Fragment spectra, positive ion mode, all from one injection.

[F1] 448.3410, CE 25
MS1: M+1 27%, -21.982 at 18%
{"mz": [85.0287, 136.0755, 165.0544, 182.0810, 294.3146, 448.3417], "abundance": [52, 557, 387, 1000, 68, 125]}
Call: Ion formula C27H46NO4+; adduct and structure open. Class: Carboxylic acids and derivatives. It comes off at 3.3 min.
Annotated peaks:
448.3417 = precursor
182.0810 = C9H12NO3+
165.0544 = C9H9O3+
136.0755 = C8H10NO+
85.0287 = C4H5O2+

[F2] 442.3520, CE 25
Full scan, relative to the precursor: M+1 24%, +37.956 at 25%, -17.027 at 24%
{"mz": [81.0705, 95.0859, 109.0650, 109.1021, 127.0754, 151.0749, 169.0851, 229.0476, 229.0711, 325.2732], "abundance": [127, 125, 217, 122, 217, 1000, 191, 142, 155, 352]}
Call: Ion formula C25H48NO5+; adduct and structure open. It comes off at 3.7 min.
Annotated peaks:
325.2732 = C20H37O3+
151.0749 = C9H11O2+
127.0754 = C7H11O2+
109.1021 = C8H13+
109.0650 = C7H9O+
95.0859 = C7H11+
81.0705 = C6H9+

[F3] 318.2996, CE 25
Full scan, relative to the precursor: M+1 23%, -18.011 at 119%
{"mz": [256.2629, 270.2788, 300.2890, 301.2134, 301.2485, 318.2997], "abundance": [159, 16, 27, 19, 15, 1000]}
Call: Ion formula C18H40NO3+; adduct and structure open. It comes off at 3.3 min.
Annotated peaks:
318.2997 = precursor
300.2890 = C18H38NO2+ (loss of H2O)
270.2788 = C17H36NO+ (loss of CH4O2)
256.2629 = C16H34NO+ (loss of C2H6O2)

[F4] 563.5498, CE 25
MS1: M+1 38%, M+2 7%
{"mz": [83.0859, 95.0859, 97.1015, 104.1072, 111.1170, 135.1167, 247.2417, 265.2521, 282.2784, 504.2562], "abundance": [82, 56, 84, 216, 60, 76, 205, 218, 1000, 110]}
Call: Ion formula C36H71N2O2+; adduct and structure open. It comes off at 3.0 min.
Annotated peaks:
282.2784 = C18H36NO+
265.2521 = C18H33O+
247.2417 = C18H31+
135.1167 = C10H15+
111.1170 = C8H15+
104.1072 = C5H14NO+
97.1015 = C7H13+
95.0859 = C7H11+
83.0859 = C6H11+

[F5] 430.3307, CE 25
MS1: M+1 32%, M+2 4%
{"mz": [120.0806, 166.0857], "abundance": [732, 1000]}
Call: C27H44NO3+; most likely C27H43NO3 as [M+H]+. No structure assigned. Class: Carboxylic acids and derivatives. It comes off at 3.6 min.
Annotated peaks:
166.0857 = C9H12NO2+
120.0806 = C8H10N+

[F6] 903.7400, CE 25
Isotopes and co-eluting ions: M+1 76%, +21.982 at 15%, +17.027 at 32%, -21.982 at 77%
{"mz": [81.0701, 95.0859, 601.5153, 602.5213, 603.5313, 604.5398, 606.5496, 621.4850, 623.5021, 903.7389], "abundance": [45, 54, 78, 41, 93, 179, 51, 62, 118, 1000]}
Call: C57H100NaO6+; most likely C57H100O6 as [M+Na]+. No structure assigned. Class: Glycerolipids. It comes off at 4.6 min.
Annotated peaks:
903.7389 = precursor
621.4850 = C39H66NaO4+
603.5313 = C37H72NaO4+
601.5153 = C37H70NaO4+
95.0859 = C7H11+
81.0701 = C6H9+

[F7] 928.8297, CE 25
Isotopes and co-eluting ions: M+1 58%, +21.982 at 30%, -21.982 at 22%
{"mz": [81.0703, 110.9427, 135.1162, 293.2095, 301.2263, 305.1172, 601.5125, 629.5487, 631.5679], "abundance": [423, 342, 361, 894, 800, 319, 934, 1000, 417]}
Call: Ion formula C59H110NO6+; adduct and structure open. It comes off at 4.6 min.
Annotated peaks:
631.5679 = C41H75O4+
629.5487 = C41H73O4+
135.1162 = C10H15+
81.0703 = C6H9+

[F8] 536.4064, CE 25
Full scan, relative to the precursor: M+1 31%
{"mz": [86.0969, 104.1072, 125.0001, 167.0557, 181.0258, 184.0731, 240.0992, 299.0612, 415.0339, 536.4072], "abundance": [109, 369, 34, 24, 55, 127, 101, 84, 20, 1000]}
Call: C28H59NO6P+; most likely C28H58NO6P as [M+H]+. No structure assigned. Class: Glycerophospholipids. It comes off at 4.5 min.
Annotated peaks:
536.4072 = precursor
240.0992 = C8H19NO5P+
184.0731 = C5H15NO4P+
181.0258 = C5H10O5P+
125.0001 = C2H6O4P+
104.1072 = C5H14NO+
86.0969 = C5H12N+

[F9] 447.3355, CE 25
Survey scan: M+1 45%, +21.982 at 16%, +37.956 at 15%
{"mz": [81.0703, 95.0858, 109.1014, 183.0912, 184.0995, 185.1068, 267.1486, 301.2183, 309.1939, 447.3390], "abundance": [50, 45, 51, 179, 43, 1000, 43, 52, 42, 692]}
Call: C30H43N2O+; most likely C30H42N2O as [M+H]+. No structure assigned. Class: Benzene and substituted derivatives. It comes off at 3.6 min.
Annotated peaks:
447.3390 = precursor
267.1486 = C17H19N2O+
185.1068 = C12H13N2+
183.0912 = C12H11N2+
109.1014 = C8H13+
95.0858 = C7H11+
81.0703 = C6H9+

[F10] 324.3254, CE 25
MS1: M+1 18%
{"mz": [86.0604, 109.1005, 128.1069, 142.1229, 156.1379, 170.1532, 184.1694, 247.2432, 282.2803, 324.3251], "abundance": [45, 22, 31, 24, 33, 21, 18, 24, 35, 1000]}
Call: Ion formula C21H42NO+; adduct and structure open. Class: Fatty Acyls. It comes off at 3.9 min.
Chance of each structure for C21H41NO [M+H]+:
N-propyloctadec-9-enamide, CCCCCCCCC=CCCCCCCCC(=O)NCCC: 24%
none of these: 76%
Annotated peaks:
324.3251 = precursor
282.2803 = C18H36NO+ (loss of C3H6)
247.2432 = C18H31+ (loss of C3H11NO)
184.1694 = C11H22NO+
156.1379 = C9H18NO+
142.1229 = C8H16NO+
128.1069 = C7H14NO+
109.1005 = C8H13+
86.0604 = C4H8NO+

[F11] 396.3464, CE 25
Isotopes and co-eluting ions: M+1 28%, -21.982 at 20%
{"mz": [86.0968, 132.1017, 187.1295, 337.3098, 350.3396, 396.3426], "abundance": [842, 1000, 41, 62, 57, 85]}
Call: C24H46NO3+; most likely C24H45NO3 as [M+H]+. No structure assigned. It comes off at 3.9 min.
Annotated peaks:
337.3098 = C22H41O2+ (loss of C2H5NO)
132.1017 = C6H14NO2+
86.0968 = C5H12N+

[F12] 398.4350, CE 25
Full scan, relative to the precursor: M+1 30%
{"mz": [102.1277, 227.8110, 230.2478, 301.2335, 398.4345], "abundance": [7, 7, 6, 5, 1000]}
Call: Ion formula C26H56NO+; adduct and structure open. It comes off at 3.5 min.
Chance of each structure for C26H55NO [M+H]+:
2-(didodecylamino)ethanol, CCCCCCCCCCCCN(CCO)CCCCCCCCCCCC: 11%
1-(hexylamino)icosan-1-ol, CCCCCCCCCCCCCCCCCCCC(O)NCCCCCC: 5%
none of these: 84%
Annotated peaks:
398.4345 = precursor
230.2478 = C14H32NO+
102.1277 = C6H16N+

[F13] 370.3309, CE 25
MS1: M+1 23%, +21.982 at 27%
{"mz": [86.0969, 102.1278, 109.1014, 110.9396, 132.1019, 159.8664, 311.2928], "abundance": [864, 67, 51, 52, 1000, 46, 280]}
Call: C22H44NO3+; most likely C22H43NO3 as [M+H]+. No structure assigned. Class: Carboxylic acids and derivatives. It comes off at 3.7 min.
Chance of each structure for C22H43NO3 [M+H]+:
Leu-C16:0, CCCCCCCCCCCCCCCC(=O)NC(CC(C)C)C(=O)O: 30%
N-Palmitoyl isoleucine, CCCCCCCCCCCCCCCC(=O)NC(C(=O)O)C(C)CC: 9%
none of these: 61%
Annotated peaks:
132.1019 = C6H14NO2+
109.1014 = C8H13+
102.1278 = C6H16N+
86.0969 = C5H12N+

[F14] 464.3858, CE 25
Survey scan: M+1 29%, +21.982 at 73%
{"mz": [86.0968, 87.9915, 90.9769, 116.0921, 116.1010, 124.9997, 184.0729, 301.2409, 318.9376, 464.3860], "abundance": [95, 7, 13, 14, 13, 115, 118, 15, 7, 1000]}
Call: Ion formula C25H55NO4P+; adduct and structure open. It comes off at 4.2 min.
Annotated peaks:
464.3860 = precursor
184.0729 = C5H15NO4P+
124.9997 = C2H6O4P+
86.0968 = C5H12N+

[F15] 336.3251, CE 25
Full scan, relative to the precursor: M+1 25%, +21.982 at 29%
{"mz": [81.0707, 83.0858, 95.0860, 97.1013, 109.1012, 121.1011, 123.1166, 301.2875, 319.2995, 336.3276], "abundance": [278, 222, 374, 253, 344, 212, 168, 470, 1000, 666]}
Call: Ion formula C22H42NO+; adduct and structure open. It comes off at 4.5 min.
Annotated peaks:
336.3276 = precursor
319.2995 = C22H39O+ (loss of NH3)
123.1166 = C9H15+
121.1011 = C9H13+
109.1012 = C8H13+
97.1013 = C7H13+
95.0860 = C7H11+
83.0858 = C6H11+
81.0707 = C6H9+

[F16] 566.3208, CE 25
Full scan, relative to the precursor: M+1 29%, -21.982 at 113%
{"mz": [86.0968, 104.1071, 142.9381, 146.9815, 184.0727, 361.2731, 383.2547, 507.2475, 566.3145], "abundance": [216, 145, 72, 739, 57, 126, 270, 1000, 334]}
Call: C28H50NNaO7P+; most likely C28H50NO7P as [M+Na]+. No structure assigned. Class: Glycerophospholipids. It comes off at 4.3 min.
Annotated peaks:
507.2475 = C25H41NaO7P+ (loss of C3H9N)
146.9815 = C2H5NaO4P+
104.1071 = C5H14NO+
86.0968 = C5H12N+

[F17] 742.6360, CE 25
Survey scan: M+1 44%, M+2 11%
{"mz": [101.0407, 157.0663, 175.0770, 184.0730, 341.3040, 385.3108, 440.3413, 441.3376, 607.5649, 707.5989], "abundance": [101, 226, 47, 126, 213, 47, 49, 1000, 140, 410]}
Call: Level 3: DG 18:0_26:6 | C47H80O5 | [M+NH4]+. Double-bond positions are not determined. It comes off at 4.5 min.
Annotated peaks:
707.5989 = C47H79O4+ (loss of H2O + NH3)
607.5649 = C39H75O4+
441.3376 = C29H45O3+
385.3108 = C26H41O2+

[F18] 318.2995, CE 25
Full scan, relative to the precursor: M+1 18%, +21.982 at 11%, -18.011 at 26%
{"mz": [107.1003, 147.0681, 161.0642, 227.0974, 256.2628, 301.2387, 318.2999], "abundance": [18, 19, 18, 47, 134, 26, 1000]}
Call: Ion formula C18H40NO3+; adduct and structure open. It comes off at 4.1 min.
Annotated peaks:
318.2999 = precursor
256.2628 = C16H34NO+ (loss of C2H6O2)

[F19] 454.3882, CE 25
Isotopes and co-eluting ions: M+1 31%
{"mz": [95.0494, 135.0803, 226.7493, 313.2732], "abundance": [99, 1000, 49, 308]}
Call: Formula only (level 4): ion C27H52NO4+; adduct uncertain. It comes off at 4.0 min.
Annotated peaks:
313.2732 = C19H37O3+
135.0803 = C9H11O+
95.0494 = C6H7O+

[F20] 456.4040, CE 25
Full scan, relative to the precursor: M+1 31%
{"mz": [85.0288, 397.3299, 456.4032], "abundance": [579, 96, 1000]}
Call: acylcarnitine; CAR 20:0; C27H53NO4; [M+H]+. It comes off at 3.8 min.
Annotated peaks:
456.4032 = precursor
85.0288 = C4H5O2+

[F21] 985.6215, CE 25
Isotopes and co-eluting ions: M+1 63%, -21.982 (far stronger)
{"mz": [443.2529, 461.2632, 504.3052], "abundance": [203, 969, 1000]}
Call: Ion formula C46H96N2NaO14P2+; adduct and structure open. Class: Glycerophospholipids. It comes off at 2.9 min.

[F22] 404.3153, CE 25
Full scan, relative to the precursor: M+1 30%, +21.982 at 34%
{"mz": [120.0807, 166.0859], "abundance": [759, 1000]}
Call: Putatively Phe-C16:0 (C25H41NO3, [M+H]+): CCCCCCCCCCCCCCCC(=O)NC(Cc1ccccc1)C(=O)O The spectrum does not separate it from FA 16:0 amide of phenylalanine. It comes off at 3.4 min.
Annotated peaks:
166.0859 = C9H12NO2+
120.0807 = C8H10N+

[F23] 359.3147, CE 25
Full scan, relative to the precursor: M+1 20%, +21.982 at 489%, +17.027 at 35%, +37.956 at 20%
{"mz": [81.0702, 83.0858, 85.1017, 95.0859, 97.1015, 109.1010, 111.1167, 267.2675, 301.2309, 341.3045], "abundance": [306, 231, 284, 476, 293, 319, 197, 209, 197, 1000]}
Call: [M+H]+ of C21H42O4. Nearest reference: MG 18:0; the fit is partial. (monoacylglycerol). It comes off at 4.5 min.
Annotated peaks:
341.3045 = C21H41O3+ (loss of H2O)
267.2675 = C18H35O+ (loss of C3H8O3)
111.1167 = C8H15+
109.1010 = C8H13+
97.1015 = C7H13+
95.0859 = C7H11+
85.1017 = C6H13+
83.0858 = C6H11+
81.0702 = C6H9+

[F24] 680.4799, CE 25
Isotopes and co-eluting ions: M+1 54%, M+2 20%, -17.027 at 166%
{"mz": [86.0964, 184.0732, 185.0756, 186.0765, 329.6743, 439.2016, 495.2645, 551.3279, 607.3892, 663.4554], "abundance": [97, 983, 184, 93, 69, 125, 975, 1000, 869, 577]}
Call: Ion formula C42H67NO4P+; adduct and structure open. Class: Organic phosphoric acids and derivatives. It comes off at 3.0 min.
Annotated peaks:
663.4554 = C42H64O4P+ (loss of NH3)
551.3279 = C34H48O4P+
495.2645 = C30H40O4P+
184.0732 = C5H15NO4P+

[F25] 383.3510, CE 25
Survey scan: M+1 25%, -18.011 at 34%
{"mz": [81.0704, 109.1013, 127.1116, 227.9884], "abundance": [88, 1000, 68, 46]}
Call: Ion formula C24H47O3+; adduct and structure open. Class: Fatty Acyls. It comes off at 4.2 min.
Annotated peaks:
127.1116 = C8H15O+
109.1013 = C8H13+
81.0704 = C6H9+

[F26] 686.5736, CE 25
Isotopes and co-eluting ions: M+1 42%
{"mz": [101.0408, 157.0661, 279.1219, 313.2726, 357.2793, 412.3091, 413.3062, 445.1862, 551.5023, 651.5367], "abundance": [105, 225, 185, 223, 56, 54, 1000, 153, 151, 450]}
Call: Fragments are those of a diacylglycerol. Mass fits DG 16:0_24:6, C43H72O5, as [M+NH4]+. Double-bond positions are not determined. It comes off at 3.1 min.
Annotated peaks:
651.5367 = C43H71O4+ (loss of H2O + NH3)
551.5023 = C35H67O4+
413.3062 = C27H41O3+
357.2793 = C24H37O2+
279.1219 = C15H19O5+

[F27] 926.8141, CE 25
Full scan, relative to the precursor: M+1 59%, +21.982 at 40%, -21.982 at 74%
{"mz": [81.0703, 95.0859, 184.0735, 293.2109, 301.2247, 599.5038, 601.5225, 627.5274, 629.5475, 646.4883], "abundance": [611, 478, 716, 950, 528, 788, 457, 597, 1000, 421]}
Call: Level 4: C59H108NO6+. It comes off at 3.4 min.
Annotated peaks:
601.5225 = C39H69O4+
599.5038 = C39H67O4+
293.2109 = C18H29O3+
184.0735 = C9H12O4+•
95.0859 = C7H11+
81.0703 = C6H9+

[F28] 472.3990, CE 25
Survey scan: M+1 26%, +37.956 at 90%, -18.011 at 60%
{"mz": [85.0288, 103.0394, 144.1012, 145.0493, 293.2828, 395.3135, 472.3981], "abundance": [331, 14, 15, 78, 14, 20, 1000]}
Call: [M+H]+ of CAR 20:0;O, C27H53NO5 (rule-based lipid annotation). Only the carbons, unsaturation and extra oxygens of the chain are known. It comes off at 2.9 min.
Annotated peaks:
472.3981 = precursor
145.0493 = C6H9O4+
103.0394 = C4H7O3+
85.0288 = C4H5O2+

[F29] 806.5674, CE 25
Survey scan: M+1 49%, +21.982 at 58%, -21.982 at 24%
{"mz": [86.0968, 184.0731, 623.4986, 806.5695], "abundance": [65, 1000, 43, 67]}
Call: C46H81NO8P+; most likely C46H80NO8P as [M+H]+. No structure assigned. Class: Glycerophospholipids. It comes off at 3.3 min.
Annotated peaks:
806.5695 = precursor
184.0731 = C5H15NO4P+
86.0968 = C5H12N+

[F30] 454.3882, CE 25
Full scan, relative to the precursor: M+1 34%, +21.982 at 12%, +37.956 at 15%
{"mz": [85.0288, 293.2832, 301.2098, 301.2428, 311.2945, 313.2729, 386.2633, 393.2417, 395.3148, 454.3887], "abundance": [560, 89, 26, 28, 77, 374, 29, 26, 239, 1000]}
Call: Level 3: CAR 20:1 | C27H51NO4 | [M+H]+. It comes off at 3.5 min.
Annotated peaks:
454.3887 = precursor
395.3148 = C24H43O4+ (loss of C3H9N)
313.2729 = C19H37O3+
311.2945 = C20H39O2+
293.2832 = C20H37O+
85.0288 = C4H5O2+

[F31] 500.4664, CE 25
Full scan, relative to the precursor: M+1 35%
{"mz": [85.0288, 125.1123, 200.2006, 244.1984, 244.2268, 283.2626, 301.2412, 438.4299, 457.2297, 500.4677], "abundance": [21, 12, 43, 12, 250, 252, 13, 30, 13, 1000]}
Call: Tentative composition C30H62NO4+. It comes off at 4.3 min.
Annotated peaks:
500.4677 = precursor
438.4299 = C28H56NO2+ (loss of C2H6O2)
283.2626 = C18H35O2+
244.2268 = C14H30NO2+
200.2006 = C12H26NO+
85.0288 = C4H5O2+

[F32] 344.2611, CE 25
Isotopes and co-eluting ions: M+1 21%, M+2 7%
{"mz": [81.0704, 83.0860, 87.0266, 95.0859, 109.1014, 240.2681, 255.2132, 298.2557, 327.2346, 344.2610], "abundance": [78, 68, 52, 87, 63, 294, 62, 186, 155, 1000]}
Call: C19H38NO2S+; most likely C19H37NO2S as [M+H]+. No structure assigned. It comes off at 3.3 min.
Chance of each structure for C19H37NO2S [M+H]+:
CCCCCCCCCCCCCCCC1NC(C(=O)O)CS1 (in silico): 22%
none of these: 78%
Annotated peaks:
344.2610 = precursor
327.2346 = C19H35O2S+ (loss of NH3)
298.2557 = C18H36NS+ (loss of CH2O2)
240.2681 = C16H34N+
109.1014 = C8H13+
95.0859 = C7H11+
87.0266 = C4H7S+
83.0860 = C6H11+
81.0704 = C6H9+

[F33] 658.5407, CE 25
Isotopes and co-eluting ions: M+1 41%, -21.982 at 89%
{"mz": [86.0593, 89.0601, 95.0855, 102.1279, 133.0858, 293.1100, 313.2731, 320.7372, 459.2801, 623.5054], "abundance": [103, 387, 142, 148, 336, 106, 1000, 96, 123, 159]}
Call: C41H72NO5+; most likely C41H68O5 as [M+NH4]+. No structure assigned. Class: Glycerolipids. It comes off at 3.8 min.
Annotated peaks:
623.5054 = C41H67O4+ (loss of H2O + NH3)
313.2731 = C19H37O3+
95.0855 = C7H11+

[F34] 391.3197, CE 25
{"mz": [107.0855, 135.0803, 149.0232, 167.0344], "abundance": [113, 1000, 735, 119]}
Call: Ion formula C25H43O3+; adduct and structure open. It comes off at 4.1 min.
Annotated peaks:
135.0803 = C9H11O+
107.0855 = C8H11+

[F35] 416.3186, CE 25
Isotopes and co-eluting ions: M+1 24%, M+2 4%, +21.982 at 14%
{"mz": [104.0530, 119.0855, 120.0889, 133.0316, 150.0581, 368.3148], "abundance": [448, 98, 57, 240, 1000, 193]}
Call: Level 2: C23H45NO3S | [M+H]+ | C(=O)(CCCCCCCCCCCCCCCCC)NC(CCSC)C(=O)O Chain isomers are possible. It comes off at 4.2 min.
Annotated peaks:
150.0581 = C5H12NO2S+
133.0316 = C5H9O2S+
119.0855 = C9H11+
104.0530 = C4H10NS+

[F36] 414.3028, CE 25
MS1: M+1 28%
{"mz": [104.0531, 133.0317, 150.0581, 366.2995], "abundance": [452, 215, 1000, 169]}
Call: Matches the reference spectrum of FA 18:1 amide of methionine: C23H43NO3S, ion [M+H]+. It comes off at 3.1 min.
Annotated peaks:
366.2995 = C22H40NO3+ (loss of CH4S)
150.0581 = C5H12NO2S+
133.0317 = C5H9O2S+
104.0531 = C4H10NS+

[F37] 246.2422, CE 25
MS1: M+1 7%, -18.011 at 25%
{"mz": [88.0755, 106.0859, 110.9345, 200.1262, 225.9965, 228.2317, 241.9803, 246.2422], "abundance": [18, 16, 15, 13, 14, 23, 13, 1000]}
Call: Ion formula C14H32NO2+; adduct and structure open. It comes off at 3.6 min.
Annotated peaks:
246.2422 = precursor
228.2317 = C14H30NO+ (loss of H2O)

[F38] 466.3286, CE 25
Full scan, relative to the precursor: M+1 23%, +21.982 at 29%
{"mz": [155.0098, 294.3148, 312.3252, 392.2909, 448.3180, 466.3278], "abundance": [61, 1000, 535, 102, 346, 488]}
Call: C23H49NO6P+; most likely C23H48NO6P as [M+H]+. No structure assigned. Class: Glycerophospholipids. It comes off at 3.4 min.
Annotated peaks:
466.3278 = precursor
448.3180 = C23H47NO5P+ (loss of H2O)
294.3148 = C20H40N+
155.0098 = C3H8O5P+

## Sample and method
Sample origin: Mus musculus
Instrument: Thermo Q Exactive Plus Orbitrap
Material: liver
Genotype: wild type
Treatment: 24 h fasting then N-acetylcysteine
Method: positive mode, reversed phase C18
Time: 3 h NAC
Run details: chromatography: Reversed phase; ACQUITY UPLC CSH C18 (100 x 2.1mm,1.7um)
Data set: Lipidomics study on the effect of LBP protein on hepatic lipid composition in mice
